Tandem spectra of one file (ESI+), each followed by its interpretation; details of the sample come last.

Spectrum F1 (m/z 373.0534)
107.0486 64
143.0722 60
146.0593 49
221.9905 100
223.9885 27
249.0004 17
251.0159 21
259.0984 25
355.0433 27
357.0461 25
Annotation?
C18H18BrN2O2+; most likely C18H17BrN2O2 as [M+H]+. No structure assigned. Elutes at 6.2 min.
Fragment ions: m/z 355.0433 C18H16BrN2O+ (H2O lost); m/z 251.0159 C11H12BrN2+; m/z 249.0004 C11H10BrN2+; m/z 221.9905 C10H9BrN+; m/z 146.0593 C9H8NO+; m/z 107.0486 C7H7O+

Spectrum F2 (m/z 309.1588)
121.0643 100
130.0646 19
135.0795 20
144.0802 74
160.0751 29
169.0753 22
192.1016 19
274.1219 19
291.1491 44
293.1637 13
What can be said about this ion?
C19H21N2O2+; most likely C19H20N2O2 as [M+H]+. No structure assigned. Elutes at 6.4 min.
Fragment ions: m/z 291.1491 C19H19N2O+ (H2O lost); m/z 274.1219 C19H16NO+ (H2O + NH3 lost); m/z 192.1016 C11H14NO2+; m/z 169.0753 C11H9N2+; m/z 160.0751 C10H10NO+; m/z 144.0802 C10H10N+; m/z 135.0795 C9H11O+; m/z 130.0646 C9H8N+; m/z 121.0643 C8H9O+

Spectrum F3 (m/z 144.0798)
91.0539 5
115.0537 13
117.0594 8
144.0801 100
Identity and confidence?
The ion is C10H10N+. Elutes at 6.1 min.
Fragment ions: m/z 144.0801 precursor; m/z 115.0537 C9H7+ (CH3N lost); m/z 91.0539 C7H7+ (C3H3N lost)

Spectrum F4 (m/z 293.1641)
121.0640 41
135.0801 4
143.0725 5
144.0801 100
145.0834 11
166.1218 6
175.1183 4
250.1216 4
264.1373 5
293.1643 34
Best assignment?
The ion is C19H21N2O+. Likely class: Indoles and derivatives. Elutes at 6.1 min.
Fragment ions: m/z 293.1643 precursor; m/z 264.1373 C18H18NO+ (CH3N lost); m/z 250.1216 C17H16NO+ (C2H5N lost); m/z 166.1218 C10H16NO+; m/z 144.0801 C10H10N+; m/z 121.0640 C8H9O+

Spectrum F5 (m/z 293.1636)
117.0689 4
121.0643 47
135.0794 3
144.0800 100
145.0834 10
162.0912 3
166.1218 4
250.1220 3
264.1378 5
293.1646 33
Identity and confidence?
The ion is C19H21N2O+. Likely class: Indoles and derivatives. Elutes at 6.1 min.
Fragment ions: m/z 293.1646 precursor; m/z 264.1378 C18H18NO+ (CH3N lost); m/z 166.1218 C10H16NO+; m/z 144.0800 C10H10N+; m/z 121.0643 C8H9O+

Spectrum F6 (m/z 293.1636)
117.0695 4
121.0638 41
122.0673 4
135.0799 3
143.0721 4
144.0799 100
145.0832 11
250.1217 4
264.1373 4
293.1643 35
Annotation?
The ion is C19H21N2O+. Likely class: Indoles and derivatives. Elutes at 6.1 min.
Fragment ions: m/z 293.1643 precursor; m/z 264.1373 C18H18NO+ (CH3N lost); m/z 250.1217 C17H16NO+ (C2H5N lost); m/z 144.0799 C10H10N+; m/z 121.0638 C8H9O+

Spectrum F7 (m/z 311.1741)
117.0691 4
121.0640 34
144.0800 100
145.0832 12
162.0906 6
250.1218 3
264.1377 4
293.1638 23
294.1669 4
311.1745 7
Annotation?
C19H23N2O2+; most likely C19H22N2O2 as [M+H]+. No structure assigned. Likely class: Indoles and derivatives. Elutes at 6.1 min.
Possible structures for C19H22N2O2 [M+H]+ (probability): COc1ccc(C(O)CNCCc2c[nH]c3ccccc23)cc1 (in silico) 15%; COc1ccc(CC2NCCC3(O)c4ccccc4NC23)cc1 (in silico) 3%; other 82%
Fragment ions: m/z 311.1745 precursor; m/z 293.1638 C19H21N2O+ (H2O lost); m/z 162.0906 C10H12NO+; m/z 144.0800 C10H10N+; m/z 121.0640 C8H9O+

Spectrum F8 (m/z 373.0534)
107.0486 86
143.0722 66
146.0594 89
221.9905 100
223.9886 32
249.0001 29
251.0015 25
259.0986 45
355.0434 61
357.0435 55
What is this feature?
C18H18BrN2O2+; most likely C18H17BrN2O2 as [M+H]+. No structure assigned. Elutes at 6.1 min.
Fragment ions: m/z 355.0434 C18H16BrN2O+ (H2O lost); m/z 249.0001 C11H10BrN2+; m/z 221.9905 C10H9BrN+; m/z 146.0594 C9H8NO+; m/z 107.0486 C7H7O+

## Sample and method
Sample origin: Dendrilla (sponge)
Sample metadata: method: C18 reversed phase, positive ESI, Bruker ImpactII Qq-TOF; extract: dichloromethane-methanol (1:1); setting: Solomon Islands; material: frozen sponge tissue
Study: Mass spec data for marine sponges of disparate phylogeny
Tags: Marine sponge, Natural products
Repository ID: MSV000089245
